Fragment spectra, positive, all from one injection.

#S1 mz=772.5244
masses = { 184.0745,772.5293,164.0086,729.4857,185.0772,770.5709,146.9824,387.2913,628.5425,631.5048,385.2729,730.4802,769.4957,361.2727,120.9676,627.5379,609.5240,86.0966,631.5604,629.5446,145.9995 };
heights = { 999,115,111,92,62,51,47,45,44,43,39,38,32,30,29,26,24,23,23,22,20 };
assignment = ["","C43H76NNaO7P+ (precursor)","C2H8NNaO4P+","C41H71NaO7P+ loss of C2H5N","","","","C25H39O3+","","","","","","","","","","","","",""]
Composition C43H76NNaO7P+; not identified further. Likely class: Glycerophospholipids. Another ion of the same compound would help confirm this. Confidence 0.93. tR 8.6 min.

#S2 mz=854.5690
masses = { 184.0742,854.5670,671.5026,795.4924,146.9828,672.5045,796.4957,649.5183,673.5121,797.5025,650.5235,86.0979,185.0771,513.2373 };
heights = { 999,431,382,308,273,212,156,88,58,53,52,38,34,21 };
assignment = ["","C48H82NNaO8P+ (precursor)","","C45H73NaO8P+ loss of C3H9N","","","","","","","","","",""]
Composition C48H82NNaO8P+; not identified further. Likely class: Glycerophospholipids. Confidence 0.97. tR 8.6 min.

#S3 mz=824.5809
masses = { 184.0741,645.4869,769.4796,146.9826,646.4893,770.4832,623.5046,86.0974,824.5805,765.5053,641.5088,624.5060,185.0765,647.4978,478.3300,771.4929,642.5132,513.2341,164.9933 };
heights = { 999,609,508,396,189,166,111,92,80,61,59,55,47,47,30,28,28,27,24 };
assignment = ["","","","","","","","C5H12N+","C46H83NO9P+ (precursor)","C43H74O9P+ loss of C3H9N","","","","","","","","",""]
Likely formula C46H82NO9P ([M+H]+, ion C46H83NO9P+). Likely class: Glycerophospholipids. Confidence 0.90. tR 8.7 min.

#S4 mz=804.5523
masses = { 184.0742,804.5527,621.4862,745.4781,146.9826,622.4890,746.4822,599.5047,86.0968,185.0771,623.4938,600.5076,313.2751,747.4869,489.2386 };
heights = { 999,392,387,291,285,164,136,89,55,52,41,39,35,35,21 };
assignment = ["","C44H80NNaO8P+ (precursor)","","C41H71NaO8P+ loss of C3H9N","","","","","C5H12N+","","","","","",""]
Composition C44H80NNaO8P+; not identified further. Likely class: Glycerophospholipids. Confidence 0.98. tR 8.7 min.

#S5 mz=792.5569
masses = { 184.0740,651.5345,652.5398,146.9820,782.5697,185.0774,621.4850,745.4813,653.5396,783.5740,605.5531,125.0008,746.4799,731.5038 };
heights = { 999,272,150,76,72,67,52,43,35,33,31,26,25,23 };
assignment = ["","C43H71O4+ loss of C2H8NO4P","","","","","","","","","","","",""]
Composition C45H79NO8P+; not identified further. Likely class: Glycerophospholipids. Confidence 0.97. tR 8.8 min.

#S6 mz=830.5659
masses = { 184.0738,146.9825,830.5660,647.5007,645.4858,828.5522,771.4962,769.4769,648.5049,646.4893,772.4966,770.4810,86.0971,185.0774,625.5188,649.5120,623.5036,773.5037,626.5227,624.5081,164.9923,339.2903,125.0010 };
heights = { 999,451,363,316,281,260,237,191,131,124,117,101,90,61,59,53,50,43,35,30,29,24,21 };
assignment = ["","","C46H82NNaO8P+ (precursor)","","","","C43H73NaO8P+ loss of C3H9N","","","","","","C5H12N+","","","","","","","","","",""]
Composition C46H82NNaO8P+; not identified further. Confidence 0.94. tR 8.9 min.

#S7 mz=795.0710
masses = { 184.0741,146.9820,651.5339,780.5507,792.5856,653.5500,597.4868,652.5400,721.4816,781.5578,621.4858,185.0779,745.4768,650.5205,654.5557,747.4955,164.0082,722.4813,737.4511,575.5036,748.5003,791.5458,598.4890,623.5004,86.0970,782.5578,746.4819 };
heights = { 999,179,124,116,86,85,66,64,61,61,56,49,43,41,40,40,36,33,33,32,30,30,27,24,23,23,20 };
Unknown. tR 9.4 min.

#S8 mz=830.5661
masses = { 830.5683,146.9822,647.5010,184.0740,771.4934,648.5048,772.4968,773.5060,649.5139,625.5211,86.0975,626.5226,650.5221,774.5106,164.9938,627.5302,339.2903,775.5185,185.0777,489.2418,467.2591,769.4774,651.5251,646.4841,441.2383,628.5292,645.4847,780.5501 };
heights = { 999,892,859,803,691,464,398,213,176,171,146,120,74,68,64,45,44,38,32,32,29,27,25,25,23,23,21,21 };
assignment = ["C46H82NNaO8P+ (precursor)","","","","C43H73NaO8P+ loss of C3H9N","","","C43H75NaO8P+ loss of C3H7N","","","C5H12N+","C35H74NNaO4P+","C37H74NNaO4P+ loss of C9H8O4","","","","C21H39O3+","","","","","","","","","","",""]
Composition C46H82NNaO8P+; not identified further. Likely class: Glycerophospholipids. Confidence 0.94. tR 9.5 min.

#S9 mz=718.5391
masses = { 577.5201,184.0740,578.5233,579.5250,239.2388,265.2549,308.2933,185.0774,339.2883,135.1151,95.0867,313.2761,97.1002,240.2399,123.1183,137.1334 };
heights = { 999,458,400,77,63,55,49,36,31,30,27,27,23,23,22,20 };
assignment = ["C37H69O4+ loss of C2H8NO4P","","","","C16H31O+","","C20H38NO+","","","","","","","","",""]
Composition C39H77NO8P+; not identified further. Confidence 1.00. tR 9.8 min.

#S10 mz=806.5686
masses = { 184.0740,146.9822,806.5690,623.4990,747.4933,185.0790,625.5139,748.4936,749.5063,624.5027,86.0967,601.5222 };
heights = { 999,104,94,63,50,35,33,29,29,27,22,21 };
assignment = ["","","C46H81NO8P+ (precursor)","","C43H72O8P+ loss of C3H9N","","","","","","",""]
Likely formula C46H80NO8P ([M+H]+, ion C46H81NO8P+). Likely class: Glycerophospholipids. Confidence 0.95. tR 12.1 min.

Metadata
Source given for the study: Mus musculus
MS platform: impact
Preparation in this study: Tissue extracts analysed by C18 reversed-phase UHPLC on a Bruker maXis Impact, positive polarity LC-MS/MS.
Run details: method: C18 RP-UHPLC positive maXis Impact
